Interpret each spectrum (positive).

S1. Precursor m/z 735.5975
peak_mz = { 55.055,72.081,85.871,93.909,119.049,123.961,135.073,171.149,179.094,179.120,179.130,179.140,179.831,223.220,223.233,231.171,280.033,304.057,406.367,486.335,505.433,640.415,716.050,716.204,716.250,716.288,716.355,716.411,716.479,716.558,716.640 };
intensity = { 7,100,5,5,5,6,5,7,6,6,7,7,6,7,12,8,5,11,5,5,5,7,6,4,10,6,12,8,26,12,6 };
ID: Unassigned. Eluted at 21.9 min.

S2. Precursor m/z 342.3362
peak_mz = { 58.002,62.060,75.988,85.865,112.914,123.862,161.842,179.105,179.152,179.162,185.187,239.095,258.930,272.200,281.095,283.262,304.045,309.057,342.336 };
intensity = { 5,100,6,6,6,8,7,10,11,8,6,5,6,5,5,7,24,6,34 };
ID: [M+H]+ of NAE 19:0, C21H43NO2 (rule-based lipid annotation). Eluted at 19.4 min.
Peak formulas, by exact mass: 342.336 C21H44NO2+ (precursor); 283.262 C18H35O2+; 62.060 C2H8NO+

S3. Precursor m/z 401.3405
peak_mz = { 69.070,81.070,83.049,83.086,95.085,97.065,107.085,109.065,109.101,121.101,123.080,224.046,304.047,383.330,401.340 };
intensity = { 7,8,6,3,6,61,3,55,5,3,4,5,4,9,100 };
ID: Composition C27H45O2+; not identified further. Eluted at 19.3 min.
Peak formulas, by exact mass: 401.340 C27H45O2+ (precursor); 383.330 C27H43O+; 123.080 C8H11O+; 121.101 C9H13+; 109.101 C8H13+; 109.065 C7H9O+; 107.085 C8H11+; 97.065 C6H9O+; 95.085 C7H11+; 83.086 C6H11+; 83.049 C5H7O+; 81.070 C6H9+; 69.070 C5H9+

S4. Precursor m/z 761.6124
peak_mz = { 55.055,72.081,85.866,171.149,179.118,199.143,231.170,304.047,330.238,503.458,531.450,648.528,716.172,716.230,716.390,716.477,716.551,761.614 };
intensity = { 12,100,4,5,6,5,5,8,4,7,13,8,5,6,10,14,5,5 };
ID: Unassigned. Eluted at 21.9 min.

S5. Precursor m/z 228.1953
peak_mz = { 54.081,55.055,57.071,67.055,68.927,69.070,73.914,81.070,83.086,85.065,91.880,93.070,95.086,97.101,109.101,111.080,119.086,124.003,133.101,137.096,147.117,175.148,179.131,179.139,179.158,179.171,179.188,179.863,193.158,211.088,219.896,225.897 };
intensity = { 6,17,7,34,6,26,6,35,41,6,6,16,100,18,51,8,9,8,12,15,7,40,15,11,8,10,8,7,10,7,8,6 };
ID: Composition C13H26NO2+; not identified further. Eluted at 19.7 min.
Peak formulas, by exact mass: 193.158 C13H21O+; 175.148 C13H19+; 147.117 C11H15+; 133.101 C10H13+; 119.086 C9H11+; 111.080 C7H11O+; 109.101 C8H13+; 97.101 C7H13+; 95.086 C7H11+; 93.070 C7H9+; 85.065 C5H9O+; 83.086 C6H11+; 81.070 C6H9+; 69.070 C5H9+; 67.055 C5H7+; 57.071 C4H9+; 55.055 C4H7+

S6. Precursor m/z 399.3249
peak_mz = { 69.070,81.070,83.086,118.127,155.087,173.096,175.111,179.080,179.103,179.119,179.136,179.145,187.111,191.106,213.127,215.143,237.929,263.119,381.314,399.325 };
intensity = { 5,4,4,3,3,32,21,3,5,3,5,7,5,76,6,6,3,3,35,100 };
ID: Composition C27H43O2+; not identified further. Class: Steroids and steroid derivatives. Eluted at 19.2 min.
Peak formulas, by exact mass: 399.325 C27H43O2+ (precursor); 381.314 C27H41O+; 215.143 C15H19O+; 213.127 C15H17O+; 191.106 C12H15O2+; 187.111 C13H15O+; 175.111 C12H15O+; 173.096 C12H13O+; 83.086 C6H11+; 81.070 C6H9+; 69.070 C5H9+

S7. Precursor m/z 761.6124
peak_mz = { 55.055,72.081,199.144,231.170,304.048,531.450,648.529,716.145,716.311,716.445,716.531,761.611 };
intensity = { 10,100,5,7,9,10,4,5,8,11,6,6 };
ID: Unknown. Eluted at 21.9 min.

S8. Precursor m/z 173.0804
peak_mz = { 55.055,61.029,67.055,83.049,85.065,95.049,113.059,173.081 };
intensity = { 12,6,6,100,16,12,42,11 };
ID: Composition C8H13O4+; not identified further. Eluted at 24.1 min.
Structure candidates, most likely first: (2-formyloxan-3-yl) acetate, CC(=O)OC1CCCOC1C=O as [M+H]+ 0.07; [3-hydroxy-2-(hydroxymethyl)oxan-4-yl] acetate, CC(=O)OC1CCOC(CO)C1O as [M+H-H2O]+ 0.04; (4,5-dihydroxy-2-methyloxan-3-yl) acetate, CC(=O)OC1C(C)OCC(O)C1O as [M+H-H2O]+ 0.03; other 0.86
Peak formulas, by exact mass: 173.081 C8H13O4+ (precursor); 113.059 C6H9O2+; 95.049 C6H7O+; 85.065 C5H9O+; 83.049 C5H7O+; 67.055 C5H7+; 61.029 C2H5O2+; 55.055 C4H7+

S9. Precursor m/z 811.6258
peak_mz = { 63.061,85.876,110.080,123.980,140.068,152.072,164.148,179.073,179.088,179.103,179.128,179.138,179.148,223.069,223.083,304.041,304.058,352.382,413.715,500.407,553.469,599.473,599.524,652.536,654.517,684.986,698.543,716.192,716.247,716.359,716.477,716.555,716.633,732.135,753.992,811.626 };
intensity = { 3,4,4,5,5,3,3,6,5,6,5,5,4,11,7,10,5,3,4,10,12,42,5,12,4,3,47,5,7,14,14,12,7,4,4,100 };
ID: No confident match or formula. Eluted at 22.9 min.

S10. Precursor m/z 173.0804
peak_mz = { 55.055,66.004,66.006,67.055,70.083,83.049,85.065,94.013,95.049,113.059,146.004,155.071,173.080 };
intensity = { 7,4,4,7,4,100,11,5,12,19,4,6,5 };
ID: Composition C8H13O4+; not identified further. Eluted at 25.5 min.
Structure candidates, most likely first: (2-formyloxan-3-yl) acetate, CC(=O)OC1CCCOC1C=O as [M+H]+ 0.07; [3-hydroxy-2-(hydroxymethyl)oxan-4-yl] acetate, CC(=O)OC1CCOC(CO)C1O as [M+H-H2O]+ 0.04; (4,5-dihydroxy-2-methyloxan-3-yl) acetate, CC(=O)OC1C(C)OCC(O)C1O as [M+H-H2O]+ 0.03; other 0.86
Peak formulas, by exact mass: 173.080 C8H13O4+ (precursor); 113.059 C6H9O2+; 95.049 C6H7O+; 85.065 C5H9O+; 83.049 C5H7O+; 67.055 C5H7+; 55.055 C4H7+

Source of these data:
Run type: pooled QC
Method: positive ionization, MS/MS, C18 HPLC-HRMS
Project: Comparative metabolomics with Metaboseek reveals functions of peroxisomal alpha-oxidation in C. elegans
